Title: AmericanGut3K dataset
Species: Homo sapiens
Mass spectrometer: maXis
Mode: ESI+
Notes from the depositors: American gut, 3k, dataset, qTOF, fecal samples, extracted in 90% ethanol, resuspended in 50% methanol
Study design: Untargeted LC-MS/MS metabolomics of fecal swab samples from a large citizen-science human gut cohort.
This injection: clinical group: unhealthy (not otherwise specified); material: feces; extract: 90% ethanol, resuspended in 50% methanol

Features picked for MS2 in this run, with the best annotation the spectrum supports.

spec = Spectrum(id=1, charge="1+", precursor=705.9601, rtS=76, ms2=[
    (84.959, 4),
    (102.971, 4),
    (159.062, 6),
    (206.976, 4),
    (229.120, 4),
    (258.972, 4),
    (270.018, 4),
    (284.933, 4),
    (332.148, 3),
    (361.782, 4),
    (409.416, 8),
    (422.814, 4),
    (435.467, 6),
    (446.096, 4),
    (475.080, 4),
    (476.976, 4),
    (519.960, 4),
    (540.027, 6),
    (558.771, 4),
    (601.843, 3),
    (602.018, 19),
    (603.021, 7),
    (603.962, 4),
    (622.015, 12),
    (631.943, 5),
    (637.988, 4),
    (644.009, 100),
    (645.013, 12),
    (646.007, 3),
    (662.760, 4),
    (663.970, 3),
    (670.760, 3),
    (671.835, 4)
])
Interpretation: Ion C14H16FKN7O19P2+; neutral C14H16FN7O19P2, RDBE 11; structure open.

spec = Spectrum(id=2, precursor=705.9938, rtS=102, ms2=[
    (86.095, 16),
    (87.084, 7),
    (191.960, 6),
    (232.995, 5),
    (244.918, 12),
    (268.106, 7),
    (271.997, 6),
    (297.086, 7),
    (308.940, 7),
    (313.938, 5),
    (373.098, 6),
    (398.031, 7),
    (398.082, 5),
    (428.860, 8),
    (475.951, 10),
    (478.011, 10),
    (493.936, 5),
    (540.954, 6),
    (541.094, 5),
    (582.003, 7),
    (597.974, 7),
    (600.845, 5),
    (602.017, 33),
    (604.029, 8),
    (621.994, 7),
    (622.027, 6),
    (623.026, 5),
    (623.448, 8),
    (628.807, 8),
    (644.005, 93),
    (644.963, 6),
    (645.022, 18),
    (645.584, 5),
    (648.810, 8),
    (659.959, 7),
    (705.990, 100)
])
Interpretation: No confident match or formula.

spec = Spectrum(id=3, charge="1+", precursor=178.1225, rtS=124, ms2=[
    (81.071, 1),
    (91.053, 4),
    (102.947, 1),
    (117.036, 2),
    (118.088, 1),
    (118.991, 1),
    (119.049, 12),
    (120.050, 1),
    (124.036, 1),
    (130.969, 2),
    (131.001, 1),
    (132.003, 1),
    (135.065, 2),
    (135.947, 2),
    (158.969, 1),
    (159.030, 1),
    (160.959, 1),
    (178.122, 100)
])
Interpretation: Assigned ions: 119.049 C8H7O+, 91.053 C7H7+. Ion formula C11H16NO+; adduct and structure open. Estimated probability 0.99.

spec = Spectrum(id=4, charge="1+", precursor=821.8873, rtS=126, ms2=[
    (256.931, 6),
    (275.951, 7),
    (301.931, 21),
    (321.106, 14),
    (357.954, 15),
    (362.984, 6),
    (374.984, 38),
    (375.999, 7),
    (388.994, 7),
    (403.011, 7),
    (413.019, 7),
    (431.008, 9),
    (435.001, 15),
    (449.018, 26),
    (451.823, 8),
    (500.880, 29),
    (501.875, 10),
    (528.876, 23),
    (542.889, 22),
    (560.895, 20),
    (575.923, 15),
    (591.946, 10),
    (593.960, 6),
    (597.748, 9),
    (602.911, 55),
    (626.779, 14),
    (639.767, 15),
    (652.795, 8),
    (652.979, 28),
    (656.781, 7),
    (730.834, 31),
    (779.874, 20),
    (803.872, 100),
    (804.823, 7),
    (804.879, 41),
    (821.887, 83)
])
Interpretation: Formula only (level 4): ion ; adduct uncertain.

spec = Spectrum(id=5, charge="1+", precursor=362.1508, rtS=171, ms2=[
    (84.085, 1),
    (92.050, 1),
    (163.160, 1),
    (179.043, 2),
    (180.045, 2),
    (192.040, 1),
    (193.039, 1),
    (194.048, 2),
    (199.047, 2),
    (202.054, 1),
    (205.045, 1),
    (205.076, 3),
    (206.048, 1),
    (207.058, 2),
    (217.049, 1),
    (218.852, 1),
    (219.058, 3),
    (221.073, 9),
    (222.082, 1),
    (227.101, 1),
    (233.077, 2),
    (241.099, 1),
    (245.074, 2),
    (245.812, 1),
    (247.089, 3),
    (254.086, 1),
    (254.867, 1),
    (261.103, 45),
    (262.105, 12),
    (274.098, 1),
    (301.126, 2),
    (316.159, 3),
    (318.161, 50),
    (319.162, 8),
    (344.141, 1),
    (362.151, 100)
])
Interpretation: The precursor loses CO2 (carbon dioxide) to 318.161. Tentative: Levofloxacin (C18H20FN3O4, [M+H]+), CC1COc2c(N3CCN(C)CC3)c(F)cc3c(=O)c(C(=O)O)cn1c23, or a close isomer.

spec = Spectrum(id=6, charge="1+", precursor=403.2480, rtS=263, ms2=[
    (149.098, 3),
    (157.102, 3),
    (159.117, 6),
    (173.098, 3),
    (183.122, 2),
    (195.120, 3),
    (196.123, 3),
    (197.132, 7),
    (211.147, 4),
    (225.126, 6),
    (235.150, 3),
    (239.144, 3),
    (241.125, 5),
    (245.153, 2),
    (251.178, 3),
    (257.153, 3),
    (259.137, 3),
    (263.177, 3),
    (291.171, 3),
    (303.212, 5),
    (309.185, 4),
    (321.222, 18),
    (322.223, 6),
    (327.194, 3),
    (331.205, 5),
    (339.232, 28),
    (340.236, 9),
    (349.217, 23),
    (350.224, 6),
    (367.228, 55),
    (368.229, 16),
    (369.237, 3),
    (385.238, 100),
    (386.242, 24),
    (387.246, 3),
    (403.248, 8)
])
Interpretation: Dehydrocholic acid, C24H34O5, [M+H]+, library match (level 2). SMILES CC(CCC(=O)O)C1CCC2C3C(=O)CC4CC(=O)CCC4(C)C3CC(=O)C12C. Compound class: Steroids and steroid derivatives.

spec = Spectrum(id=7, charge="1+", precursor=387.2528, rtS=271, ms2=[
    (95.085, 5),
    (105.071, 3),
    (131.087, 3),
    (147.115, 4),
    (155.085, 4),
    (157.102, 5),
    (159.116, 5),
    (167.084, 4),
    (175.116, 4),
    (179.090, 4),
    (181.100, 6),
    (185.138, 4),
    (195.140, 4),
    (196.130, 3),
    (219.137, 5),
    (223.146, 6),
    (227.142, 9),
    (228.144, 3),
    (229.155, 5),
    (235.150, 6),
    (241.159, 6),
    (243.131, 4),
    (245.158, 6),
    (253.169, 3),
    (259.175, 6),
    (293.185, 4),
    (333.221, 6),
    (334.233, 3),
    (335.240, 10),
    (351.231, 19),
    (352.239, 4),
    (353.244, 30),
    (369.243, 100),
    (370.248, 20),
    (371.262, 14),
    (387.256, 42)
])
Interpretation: Ion formula C24H35O4+; adduct and structure open. Class: Steroids and steroid derivatives. Estimated probability 0.99.
Structure candidates for C24H34O4 [M+H]+, most likely first: 3,12-Dioxo-5beta-chol-14-en-24-oic Acid, CC(CCC(=O)O)C1CC=C2C3CCC4CC(=O)CCC4(C)C3CC(=O)C21C: 0.12; none of these: 0.88

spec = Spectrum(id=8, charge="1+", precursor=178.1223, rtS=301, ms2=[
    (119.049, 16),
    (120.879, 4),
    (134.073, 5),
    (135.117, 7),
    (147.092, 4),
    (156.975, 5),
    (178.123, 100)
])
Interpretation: Ion formula C11H16NO+; adduct and structure open. Estimated probability 0.96.

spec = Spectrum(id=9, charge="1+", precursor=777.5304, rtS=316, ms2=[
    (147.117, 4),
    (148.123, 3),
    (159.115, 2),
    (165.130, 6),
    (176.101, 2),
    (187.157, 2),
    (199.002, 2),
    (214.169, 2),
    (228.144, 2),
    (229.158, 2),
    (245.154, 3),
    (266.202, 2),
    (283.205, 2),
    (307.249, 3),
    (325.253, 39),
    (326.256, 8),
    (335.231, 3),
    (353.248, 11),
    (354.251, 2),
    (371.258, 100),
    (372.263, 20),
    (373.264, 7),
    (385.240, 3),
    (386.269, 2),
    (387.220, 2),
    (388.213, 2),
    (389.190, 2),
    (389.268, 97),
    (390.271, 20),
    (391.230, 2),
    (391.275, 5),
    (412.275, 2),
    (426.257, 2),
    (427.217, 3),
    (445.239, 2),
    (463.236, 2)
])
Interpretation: Ion formula C48H73O8+; adduct and structure open. Class: Steroids and steroid derivatives. Estimated probability 1.00.

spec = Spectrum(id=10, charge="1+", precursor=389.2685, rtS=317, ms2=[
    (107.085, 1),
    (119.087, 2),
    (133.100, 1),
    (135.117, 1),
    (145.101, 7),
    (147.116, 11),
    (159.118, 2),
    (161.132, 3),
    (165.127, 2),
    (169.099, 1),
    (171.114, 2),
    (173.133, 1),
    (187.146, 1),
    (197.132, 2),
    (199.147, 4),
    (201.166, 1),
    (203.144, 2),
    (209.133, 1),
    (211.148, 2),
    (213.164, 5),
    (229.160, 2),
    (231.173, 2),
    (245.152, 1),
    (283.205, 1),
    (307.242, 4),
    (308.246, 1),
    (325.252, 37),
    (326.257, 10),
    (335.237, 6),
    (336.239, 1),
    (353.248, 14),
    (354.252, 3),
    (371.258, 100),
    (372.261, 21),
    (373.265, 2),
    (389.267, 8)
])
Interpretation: Ion formula C24H37O4+; adduct and structure open. Estimated probability 1.00.

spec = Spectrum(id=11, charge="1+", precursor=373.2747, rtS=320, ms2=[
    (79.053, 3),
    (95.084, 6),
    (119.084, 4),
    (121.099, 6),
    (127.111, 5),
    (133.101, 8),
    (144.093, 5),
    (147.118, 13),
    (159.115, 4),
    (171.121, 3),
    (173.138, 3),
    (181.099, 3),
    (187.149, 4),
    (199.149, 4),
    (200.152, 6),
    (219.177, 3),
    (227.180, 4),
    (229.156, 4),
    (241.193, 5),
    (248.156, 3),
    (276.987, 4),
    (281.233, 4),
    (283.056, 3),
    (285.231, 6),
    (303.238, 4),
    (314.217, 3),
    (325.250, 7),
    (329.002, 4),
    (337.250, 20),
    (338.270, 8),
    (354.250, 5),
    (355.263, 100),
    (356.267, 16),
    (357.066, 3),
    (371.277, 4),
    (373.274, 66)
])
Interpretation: Ion formula C24H37O3+; adduct and structure open. Class: Steroids and steroid derivatives. Estimated probability 0.96.

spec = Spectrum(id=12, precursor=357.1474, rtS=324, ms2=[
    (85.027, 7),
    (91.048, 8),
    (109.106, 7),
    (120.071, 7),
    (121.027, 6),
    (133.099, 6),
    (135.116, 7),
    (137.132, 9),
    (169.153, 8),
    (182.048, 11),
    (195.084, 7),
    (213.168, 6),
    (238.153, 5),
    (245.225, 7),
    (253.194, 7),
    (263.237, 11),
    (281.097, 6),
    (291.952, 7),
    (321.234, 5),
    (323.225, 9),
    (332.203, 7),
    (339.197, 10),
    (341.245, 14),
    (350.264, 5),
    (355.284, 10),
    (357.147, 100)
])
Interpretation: Unassigned.

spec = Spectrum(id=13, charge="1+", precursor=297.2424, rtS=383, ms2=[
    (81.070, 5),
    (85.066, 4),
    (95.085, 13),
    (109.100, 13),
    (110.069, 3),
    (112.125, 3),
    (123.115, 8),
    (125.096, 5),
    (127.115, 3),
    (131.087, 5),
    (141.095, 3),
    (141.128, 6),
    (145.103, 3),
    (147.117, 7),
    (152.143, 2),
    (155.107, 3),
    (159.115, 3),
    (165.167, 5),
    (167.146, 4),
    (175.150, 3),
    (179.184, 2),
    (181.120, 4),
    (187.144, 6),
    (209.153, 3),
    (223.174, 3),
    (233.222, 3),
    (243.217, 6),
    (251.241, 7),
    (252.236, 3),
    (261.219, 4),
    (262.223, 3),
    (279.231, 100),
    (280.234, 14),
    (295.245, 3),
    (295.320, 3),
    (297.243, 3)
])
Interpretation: Fragment formulas: 279.231 C18H31O2+, 147.117 C11H15+, 141.128 C9H17O+, 125.096 C8H13O+, 109.100 C8H13+, 95.085 C7H11+. Ion formula C18H33O3+; adduct and structure open. Estimated probability 1.00.

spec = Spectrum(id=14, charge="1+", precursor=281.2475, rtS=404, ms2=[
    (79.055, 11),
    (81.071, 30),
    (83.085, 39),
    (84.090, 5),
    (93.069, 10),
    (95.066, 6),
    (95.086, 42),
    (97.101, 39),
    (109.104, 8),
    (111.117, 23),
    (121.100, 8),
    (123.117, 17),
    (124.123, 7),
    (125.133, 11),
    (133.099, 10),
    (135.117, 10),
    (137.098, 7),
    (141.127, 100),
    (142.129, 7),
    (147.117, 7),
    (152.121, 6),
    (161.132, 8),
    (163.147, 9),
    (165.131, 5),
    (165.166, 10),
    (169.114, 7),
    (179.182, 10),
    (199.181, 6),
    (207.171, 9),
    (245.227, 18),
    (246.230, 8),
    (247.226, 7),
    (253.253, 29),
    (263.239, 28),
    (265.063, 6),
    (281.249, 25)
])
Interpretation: Ion formula C18H33O2+; adduct and structure open. Estimated probability 1.00.

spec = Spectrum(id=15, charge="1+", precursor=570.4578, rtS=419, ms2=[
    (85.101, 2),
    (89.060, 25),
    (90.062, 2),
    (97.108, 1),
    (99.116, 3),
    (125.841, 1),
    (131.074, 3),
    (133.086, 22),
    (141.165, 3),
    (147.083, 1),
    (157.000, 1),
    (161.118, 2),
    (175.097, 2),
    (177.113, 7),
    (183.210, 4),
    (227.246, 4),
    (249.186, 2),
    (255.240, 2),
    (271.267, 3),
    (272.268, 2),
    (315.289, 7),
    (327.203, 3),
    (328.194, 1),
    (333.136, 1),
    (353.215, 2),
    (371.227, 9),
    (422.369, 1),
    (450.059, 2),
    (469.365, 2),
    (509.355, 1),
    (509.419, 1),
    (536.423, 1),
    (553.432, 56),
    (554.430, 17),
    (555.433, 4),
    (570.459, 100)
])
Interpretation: Peaks explained: 553.432 C29H61O9+, 89.060 C4H9O2+. Likely formula C29H60O9 ([M+NH4]+, ion C29H64NO9+). Class: Organooxygen compounds. Estimated probability 0.93.
Structure candidates for C29H60O9 [M+NH4]+, most likely first: CCCCCCCCCCCCCOCCOCCOCCOCCOCCOCCOCCOCCO: 0.33; CC(C)CCCCCCCCCCOCCOCCOCCOCCOCCOCCOCCOCCO: 0.07; none of these: 0.60

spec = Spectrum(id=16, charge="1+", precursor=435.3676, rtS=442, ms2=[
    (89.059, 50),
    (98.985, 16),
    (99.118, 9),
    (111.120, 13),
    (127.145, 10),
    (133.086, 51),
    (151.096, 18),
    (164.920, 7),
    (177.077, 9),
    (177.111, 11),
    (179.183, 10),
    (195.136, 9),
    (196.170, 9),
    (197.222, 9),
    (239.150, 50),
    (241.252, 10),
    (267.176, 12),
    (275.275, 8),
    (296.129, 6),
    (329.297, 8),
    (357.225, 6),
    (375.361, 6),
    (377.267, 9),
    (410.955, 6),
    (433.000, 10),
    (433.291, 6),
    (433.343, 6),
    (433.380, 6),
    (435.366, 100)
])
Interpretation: Likely formula C24H50O6 ([M+H]+, ion C24H51O6+). Class: Organooxygen compounds. Estimated probability 0.97.
Structure candidates for C24H50O6 [M+H]+, most likely first: CCCCCCCCCCCCCCOCCOCCOCCOCCOCCO: 0.38; CCCCCCCOCCOCCOCCOCCOCCOCCCCCCC: 0.15; CCCCCCCCOCCOCCOCCOCCOCCOCCCCCC: 0.05; CCCCCCCCCCOCCOCCOCCOCCOCCOCCCC: 0.03; none of these: 0.39

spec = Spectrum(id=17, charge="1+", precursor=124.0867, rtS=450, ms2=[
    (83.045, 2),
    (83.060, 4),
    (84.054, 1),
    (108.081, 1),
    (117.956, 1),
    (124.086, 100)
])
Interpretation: Ion formula C6H10N3+; adduct and structure open. Estimated probability 1.00.
